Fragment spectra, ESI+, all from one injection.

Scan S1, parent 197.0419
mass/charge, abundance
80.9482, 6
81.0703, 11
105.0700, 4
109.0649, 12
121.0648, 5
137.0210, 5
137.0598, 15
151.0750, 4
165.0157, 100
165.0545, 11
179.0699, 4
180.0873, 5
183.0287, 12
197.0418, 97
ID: Likely formula C7H10O5 ([M+Na]+, ion C7H10NaO5+). RT = 42 s.
Assigned peaks: 137.0210 C5H6NaO3+ loss of C2H4O2; 165.0157 C6H6NaO4+ loss of CH4O; 197.0418 C7H10NaO5+ (precursor)

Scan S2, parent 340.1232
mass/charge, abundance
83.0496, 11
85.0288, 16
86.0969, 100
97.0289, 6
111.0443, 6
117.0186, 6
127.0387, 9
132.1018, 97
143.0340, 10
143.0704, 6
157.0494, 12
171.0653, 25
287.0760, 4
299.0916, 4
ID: Tentative composition C12H22NO10+. RT = 49 s.
Assigned peaks: 83.0496 C5H7O+; 85.0288 C4H5O2+; 97.0289 C5H5O2+; 111.0443 C6H7O2+; 117.0186 C4H5O4+; 127.0387 C6H7O3+; 143.0340 C6H7O4+; 143.0704 C7H11O3+; 157.0494 C7H9O4+; 171.0653 C8H11O4+; 287.0760 C12H15O8+ loss of 2 H2O + NH3

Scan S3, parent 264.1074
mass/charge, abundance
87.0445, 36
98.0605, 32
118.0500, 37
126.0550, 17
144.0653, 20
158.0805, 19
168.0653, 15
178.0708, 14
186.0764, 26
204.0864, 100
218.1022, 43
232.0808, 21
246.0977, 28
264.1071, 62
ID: Ion formula C10H18NO7+; adduct and structure open. RT = 44 s.
Assigned peaks: 87.0445 C4H7O2+; 98.0605 C5H8NO+; 118.0500 C4H8NO3+; 126.0550 C6H8NO2+; 144.0653 C6H10NO3+; 158.0805 C7H12NO3+; 168.0653 C8H10NO3+ loss of C2H8O4; 178.0708 C6H12NO5+ loss of C4H6O2; 186.0764 C8H12NO4+ loss of C2H6O3; 204.0864 C8H14NO5+ loss of C2H4O2; 218.1022 C9H16NO5+ loss of CH2O2; 246.0977 C10H16NO6+ loss of H2O; 264.1071 C10H18NO7+ (precursor)

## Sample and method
Organism: Stachytarpheta cayennensis
Instrument: Q Exactive
Method: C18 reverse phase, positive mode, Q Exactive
Latitude and longitude as deposited: 21.62 N, 158.02 W
Extract: methanol-water (4:1)
Material: plant
Project: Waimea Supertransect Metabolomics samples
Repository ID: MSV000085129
